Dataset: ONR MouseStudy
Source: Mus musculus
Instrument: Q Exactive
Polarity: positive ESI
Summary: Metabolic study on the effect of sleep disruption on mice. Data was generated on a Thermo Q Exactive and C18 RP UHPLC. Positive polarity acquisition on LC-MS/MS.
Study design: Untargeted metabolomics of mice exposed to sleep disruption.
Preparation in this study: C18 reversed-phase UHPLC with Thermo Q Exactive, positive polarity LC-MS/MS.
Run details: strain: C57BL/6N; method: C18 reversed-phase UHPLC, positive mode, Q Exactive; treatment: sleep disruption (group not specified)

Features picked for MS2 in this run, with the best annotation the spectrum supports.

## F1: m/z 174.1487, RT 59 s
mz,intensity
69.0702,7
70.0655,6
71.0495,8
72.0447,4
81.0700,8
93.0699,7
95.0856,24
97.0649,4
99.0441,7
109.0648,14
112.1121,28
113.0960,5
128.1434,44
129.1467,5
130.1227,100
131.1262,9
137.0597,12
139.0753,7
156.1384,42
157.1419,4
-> Likely formula C9H19NO2 ([M+H]+, ion C9H20NO2+). Estimated probability 0.92.
Peaks: m/z 69.0702 C5H9+; m/z 70.0655 C4H8N+; m/z 71.0495 C4H7O+; m/z 72.0447 C3H6NO+; m/z 81.0700 C6H9+; m/z 93.0699 C7H9+; m/z 95.0856 C7H11+; m/z 97.0649 C6H9O+; m/z 112.1121 C7H14N+; m/z 113.0960 C7H13O+; m/z 128.1434 C8H18N+; m/z 130.1227 C7H16NO+; m/z 156.1384 C9H18NO+

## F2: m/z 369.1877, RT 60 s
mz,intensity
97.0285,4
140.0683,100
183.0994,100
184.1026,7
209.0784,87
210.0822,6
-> Unknown.

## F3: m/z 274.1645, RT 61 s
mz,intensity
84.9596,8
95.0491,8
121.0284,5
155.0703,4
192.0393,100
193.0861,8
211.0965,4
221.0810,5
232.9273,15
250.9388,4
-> Unknown.

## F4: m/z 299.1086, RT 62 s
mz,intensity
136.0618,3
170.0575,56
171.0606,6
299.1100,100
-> No confident match or formula.

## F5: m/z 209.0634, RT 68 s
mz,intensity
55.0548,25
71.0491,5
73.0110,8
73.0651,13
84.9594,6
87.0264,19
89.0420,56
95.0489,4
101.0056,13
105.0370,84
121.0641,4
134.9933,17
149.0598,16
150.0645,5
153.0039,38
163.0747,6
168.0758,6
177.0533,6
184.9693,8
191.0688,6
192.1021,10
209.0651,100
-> Unassigned.

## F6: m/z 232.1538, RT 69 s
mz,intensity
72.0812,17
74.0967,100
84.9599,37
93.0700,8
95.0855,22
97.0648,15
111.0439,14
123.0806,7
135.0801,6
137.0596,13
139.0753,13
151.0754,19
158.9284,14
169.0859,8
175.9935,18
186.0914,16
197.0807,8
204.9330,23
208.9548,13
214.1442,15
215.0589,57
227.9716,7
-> Ion formula C11H22NO4+; adduct and structure open. Estimated probability 0.97.
Peaks: m/z 93.0700 C7H9+; m/z 95.0855 C7H11+; m/z 97.0648 C6H9O+; m/z 111.0439 C6H7O2+; m/z 123.0806 C8H11O+; m/z 135.0801 C9H11O+; m/z 137.0596 C8H9O2+; m/z 139.0753 C8H11O2+; m/z 151.0754 C9H11O2+; m/z 169.0859 C9H13O3+; m/z 214.1442 C11H20NO3+

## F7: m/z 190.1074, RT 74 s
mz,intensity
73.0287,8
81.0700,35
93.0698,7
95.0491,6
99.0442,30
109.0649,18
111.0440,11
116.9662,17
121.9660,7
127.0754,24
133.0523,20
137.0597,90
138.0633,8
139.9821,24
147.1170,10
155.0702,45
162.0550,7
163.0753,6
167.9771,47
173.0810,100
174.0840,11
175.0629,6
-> Likely formula C8H12O4 ([M+NH4]+, ion C8H16NO4+). Estimated probability 0.94.
Peaks: m/z 73.0287 C3H5O2+; m/z 81.0700 C6H9+; m/z 93.0698 C7H9+; m/z 95.0491 C6H7O+; m/z 99.0442 C5H7O2+; m/z 109.0649 C7H9O+; m/z 111.0440 C6H7O2+; m/z 127.0754 C7H11O2+; m/z 137.0597 C8H9O2+; m/z 155.0702 C8H11O3+; m/z 173.0810 C8H13O4+

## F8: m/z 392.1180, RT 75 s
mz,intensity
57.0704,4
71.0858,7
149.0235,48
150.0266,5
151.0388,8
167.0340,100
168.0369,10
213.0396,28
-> No confident match or formula.

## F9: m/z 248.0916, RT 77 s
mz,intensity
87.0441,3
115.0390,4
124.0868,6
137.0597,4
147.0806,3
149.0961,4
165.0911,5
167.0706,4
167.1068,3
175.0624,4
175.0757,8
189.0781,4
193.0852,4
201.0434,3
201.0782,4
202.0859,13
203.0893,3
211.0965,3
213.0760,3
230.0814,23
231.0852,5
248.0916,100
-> Ion formula C13H14NO4+; adduct and structure open. Estimated probability 0.99.
Peaks: m/z 87.0441 C4H7O2+; m/z 115.0390 C5H7O3+; m/z 137.0597 C8H9O2+; m/z 147.0806 C10H11O+; m/z 149.0961 C10H13O+; m/z 165.0911 C10H13O2+; m/z 167.0706 C9H11O3+; m/z 175.0757 C11H11O2+; m/z 193.0852 C11H13O3+; m/z 202.0859 C12H12NO2+; m/z 230.0814 C13H12NO3+; m/z 248.0916 precursor

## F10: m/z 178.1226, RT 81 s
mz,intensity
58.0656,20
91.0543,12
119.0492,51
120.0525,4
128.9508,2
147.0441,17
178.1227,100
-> Ion formula C11H16NO+; adduct and structure open. Estimated probability 1.00.
Possible structures for C11H16NO [M]+ (probability): (3-formylphenyl)methyl-trimethylazanium, C[N+](C)(C)Cc1cccc(C=O)c1 0.34; (2-formylphenyl)methyl-trimethylazanium, C[N+](C)(C)Cc1ccccc1C=O 0.27; trimethyl(phenacyl)azanium, C[N+](C)(C)CC(=O)c1ccccc1 0.16; (4-formylphenyl)methyl-trimethylazanium, C[N+](C)(C)Cc1ccc(C=O)cc1 0.04; none of these 0.19
Peaks: m/z 58.0656 C3H8N+; m/z 91.0543 C7H7+; m/z 119.0492 C8H7O+; m/z 178.1227 precursor

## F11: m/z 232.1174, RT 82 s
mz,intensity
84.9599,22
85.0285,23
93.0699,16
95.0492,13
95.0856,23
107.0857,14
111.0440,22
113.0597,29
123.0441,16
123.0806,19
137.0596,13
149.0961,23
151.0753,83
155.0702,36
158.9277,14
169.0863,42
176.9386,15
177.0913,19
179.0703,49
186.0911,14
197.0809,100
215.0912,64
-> Likely formula C10H14O5 ([M+NH4]+, ion C10H18NO5+). Estimated probability 0.92.
Peaks: m/z 85.0285 C4H5O2+; m/z 93.0699 C7H9+; m/z 95.0492 C6H7O+; m/z 95.0856 C7H11+; m/z 107.0857 C8H11+; m/z 111.0440 C6H7O2+; m/z 113.0597 C6H9O2+; m/z 123.0441 C7H7O2+; m/z 123.0806 C8H11O+; m/z 137.0596 C8H9O2+; m/z 151.0753 C9H11O2+; m/z 155.0702 C8H11O3+; m/z 169.0863 C9H13O3+; m/z 179.0703 C10H11O3+; m/z 197.0809 C10H13O4+; m/z 215.0912 C10H15O5+

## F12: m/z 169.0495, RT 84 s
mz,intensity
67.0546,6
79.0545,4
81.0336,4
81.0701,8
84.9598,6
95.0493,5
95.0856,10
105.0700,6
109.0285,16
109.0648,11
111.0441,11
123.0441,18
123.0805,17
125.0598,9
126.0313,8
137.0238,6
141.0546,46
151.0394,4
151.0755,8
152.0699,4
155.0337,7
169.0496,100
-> Likely formula C8H8O4 ([M+H]+, ion C8H9O4+). Estimated probability 0.93.
Possible structures for C8H8O4 [M+H]+ (probability): 2,6-Dimethoxyquinone, COC1=CC(=O)C=C(OC)C1=O 0.18; 2,5-Dimethoxy-1,4-benzoquinone, COC1=CC(=O)C(OC)=CC1=O 0.14; 4,5-dimethoxycyclohexa-3,5-diene-1,2-dione, COC1=CC(=O)C(=O)C=C1OC 0.05; 3,5-dimethoxycyclohexa-3,5-diene-1,2-dione, COC1=CC(=O)C(=O)C(OC)=C1 0.04; none of these 0.59
Peaks: m/z 67.0546 C5H7+; m/z 79.0545 C6H7+; m/z 81.0336 C5H5O+; m/z 81.0701 C6H9+; m/z 95.0493 C6H7O+; m/z 109.0285 C6H5O2+; m/z 111.0441 C6H7O2+; m/z 123.0441 C7H7O2+; m/z 125.0598 C7H9O2+; m/z 137.0238 C7H5O3+; m/z 141.0546 C7H9O3+; m/z 151.0394 C8H7O3+; m/z 155.0337 C7H7O4+; m/z 169.0496 precursor

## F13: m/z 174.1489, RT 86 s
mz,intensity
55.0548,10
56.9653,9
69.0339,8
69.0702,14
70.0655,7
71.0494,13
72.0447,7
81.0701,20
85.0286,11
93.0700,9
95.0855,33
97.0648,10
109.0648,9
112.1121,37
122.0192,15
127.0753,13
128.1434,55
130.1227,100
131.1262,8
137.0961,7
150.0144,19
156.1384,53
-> Likely formula C9H19NO2 ([M+H]+, ion C9H20NO2+). Estimated probability 0.92.
Peaks: m/z 55.0548 C4H7+; m/z 69.0339 C4H5O+; m/z 69.0702 C5H9+; m/z 70.0655 C4H8N+; m/z 71.0494 C4H7O+; m/z 72.0447 C3H6NO+; m/z 81.0701 C6H9+; m/z 85.0286 C4H5O2+; m/z 93.0700 C7H9+; m/z 95.0855 C7H11+; m/z 97.0648 C6H9O+; m/z 112.1121 C7H14N+; m/z 128.1434 C8H18N+; m/z 130.1227 C7H16NO+; m/z 156.1384 C9H18NO+

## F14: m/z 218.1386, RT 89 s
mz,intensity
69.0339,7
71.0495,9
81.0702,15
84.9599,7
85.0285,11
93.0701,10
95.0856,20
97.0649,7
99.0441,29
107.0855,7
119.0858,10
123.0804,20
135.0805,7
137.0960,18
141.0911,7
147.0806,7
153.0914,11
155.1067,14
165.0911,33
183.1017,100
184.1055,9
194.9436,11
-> Ion formula C10H20NO4+; adduct and structure open. Estimated probability 1.00.
Peaks: m/z 69.0339 C4H5O+; m/z 71.0495 C4H7O+; m/z 81.0702 C6H9+; m/z 85.0285 C4H5O2+; m/z 93.0701 C7H9+; m/z 95.0856 C7H11+; m/z 97.0649 C6H9O+; m/z 99.0441 C5H7O2+; m/z 107.0855 C8H11+; m/z 119.0858 C9H11+; m/z 123.0804 C8H11O+; m/z 135.0805 C9H11O+; m/z 137.0960 C9H13O+; m/z 141.0911 C8H13O2+; m/z 147.0806 C10H11O+; m/z 153.0914 C9H13O2+; m/z 155.1067 C9H15O2+; m/z 165.0911 C10H13O2+; m/z 183.1017 C10H15O3+

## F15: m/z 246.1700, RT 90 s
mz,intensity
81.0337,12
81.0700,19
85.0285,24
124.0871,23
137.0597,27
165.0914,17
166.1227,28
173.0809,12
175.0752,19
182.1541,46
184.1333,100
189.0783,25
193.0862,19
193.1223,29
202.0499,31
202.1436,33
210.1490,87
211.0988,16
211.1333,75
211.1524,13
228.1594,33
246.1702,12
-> Ion formula C12H24NO4+; adduct and structure open. Estimated probability 0.99.
Peaks: m/z 81.0337 C5H5O+; m/z 81.0700 C6H9+; m/z 85.0285 C4H5O2+; m/z 165.0914 C10H13O2+; m/z 166.1227 C10H16NO+; m/z 173.0809 C8H13O4+; m/z 182.1541 C11H20NO+; m/z 184.1333 C10H18NO2+; m/z 193.1223 C12H17O2+; m/z 202.1436 C10H20NO3+; m/z 210.1490 C12H20NO2+; m/z 211.1333 C12H19O3+; m/z 228.1594 C12H22NO3+; m/z 246.1702 precursor

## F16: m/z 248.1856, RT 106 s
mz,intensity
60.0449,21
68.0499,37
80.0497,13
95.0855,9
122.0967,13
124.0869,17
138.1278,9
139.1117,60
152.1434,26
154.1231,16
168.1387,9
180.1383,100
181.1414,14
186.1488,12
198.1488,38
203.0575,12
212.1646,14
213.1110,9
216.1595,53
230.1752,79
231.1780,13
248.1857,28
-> Likely formula C12H25NO4 ([M+H]+, ion C12H26NO4+). Estimated probability 0.94.
Peaks: m/z 60.0449 C2H6NO+; m/z 68.0499 C4H6N+; m/z 80.0497 C5H6N+; m/z 95.0855 C7H11+; m/z 122.0967 C8H12N+; m/z 138.1278 C9H16N+; m/z 139.1117 C9H15O+; m/z 152.1434 C10H18N+; m/z 154.1231 C9H16NO+; m/z 168.1387 C10H18NO+; m/z 180.1383 C11H18NO+; m/z 186.1488 C10H20NO2+; m/z 198.1488 C11H20NO2+; m/z 212.1646 C12H22NO2+; m/z 216.1595 C11H22NO3+; m/z 230.1752 C12H24NO3+; m/z 248.1857 precursor

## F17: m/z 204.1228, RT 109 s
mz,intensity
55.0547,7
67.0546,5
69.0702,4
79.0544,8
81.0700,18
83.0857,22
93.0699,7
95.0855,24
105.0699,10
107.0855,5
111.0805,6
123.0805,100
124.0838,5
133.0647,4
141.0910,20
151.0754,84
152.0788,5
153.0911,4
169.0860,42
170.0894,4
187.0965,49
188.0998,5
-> Ion formula C9H18NO4+; adduct and structure open. Estimated probability 1.00.
Peaks: m/z 55.0547 C4H7+; m/z 67.0546 C5H7+; m/z 69.0702 C5H9+; m/z 79.0544 C6H7+; m/z 81.0700 C6H9+; m/z 83.0857 C6H11+; m/z 93.0699 C7H9+; m/z 95.0855 C7H11+; m/z 105.0699 C8H9+; m/z 107.0855 C8H11+; m/z 111.0805 C7H11O+; m/z 123.0805 C8H11O+; m/z 133.0647 C9H9O+; m/z 141.0910 C8H13O2+; m/z 151.0754 C9H11O2+; m/z 169.0860 C9H13O3+; m/z 187.0965 C9H15O4+

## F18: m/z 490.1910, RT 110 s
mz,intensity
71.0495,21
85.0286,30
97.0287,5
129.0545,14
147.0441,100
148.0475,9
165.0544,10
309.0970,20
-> Likely formula C21H28O12 ([M+NH4]+, ion C21H32NO12+). Estimated probability 1.00.
Peaks: m/z 71.0495 C4H7O+; m/z 85.0286 C4H5O2+; m/z 97.0287 C5H5O2+; m/z 129.0545 C6H9O3+; m/z 147.0441 C9H7O2+; m/z 165.0544 C9H9O3+; m/z 309.0970 C15H17O7+

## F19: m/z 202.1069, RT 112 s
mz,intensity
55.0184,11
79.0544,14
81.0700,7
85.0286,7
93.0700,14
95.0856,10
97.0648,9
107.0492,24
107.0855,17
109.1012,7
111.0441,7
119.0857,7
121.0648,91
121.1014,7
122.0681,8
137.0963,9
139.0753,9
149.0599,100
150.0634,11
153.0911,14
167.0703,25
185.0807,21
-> Ion formula C9H16NO4+; adduct and structure open. Estimated probability 1.00.
Peaks: m/z 55.0184 C3H3O+; m/z 79.0544 C6H7+; m/z 81.0700 C6H9+; m/z 85.0286 C4H5O2+; m/z 93.0700 C7H9+; m/z 95.0856 C7H11+; m/z 97.0648 C6H9O+; m/z 107.0492 C7H7O+; m/z 107.0855 C8H11+; m/z 109.1012 C8H13+; m/z 111.0441 C6H7O2+; m/z 121.0648 C8H9O+; m/z 139.0753 C8H11O2+; m/z 149.0599 C9H9O2+; m/z 167.0703 C9H11O3+; m/z 185.0807 C9H13O4+

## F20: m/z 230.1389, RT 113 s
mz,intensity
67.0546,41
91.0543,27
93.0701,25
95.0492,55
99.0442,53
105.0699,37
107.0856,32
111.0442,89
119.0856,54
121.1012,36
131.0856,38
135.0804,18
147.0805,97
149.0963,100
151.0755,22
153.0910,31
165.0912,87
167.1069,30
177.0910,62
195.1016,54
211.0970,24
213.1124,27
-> Likely formula C11H16O4 ([M+NH4]+, ion C11H20NO4+). Estimated probability 0.99.
Peaks: m/z 67.0546 C5H7+; m/z 91.0543 C7H7+; m/z 93.0701 C7H9+; m/z 95.0492 C6H7O+; m/z 99.0442 C5H7O2+; m/z 105.0699 C8H9+; m/z 107.0856 C8H11+; m/z 111.0442 C6H7O2+; m/z 119.0856 C9H11+; m/z 131.0856 C10H11+; m/z 135.0804 C9H11O+; m/z 147.0805 C10H11O+; m/z 149.0963 C10H13O+; m/z 151.0755 C9H11O2+; m/z 153.0910 C9H13O2+; m/z 165.0912 C10H13O2+; m/z 167.1069 C10H15O2+; m/z 177.0910 C11H13O2+; m/z 195.1016 C11H15O3+; m/z 213.1124 C11H17O4+
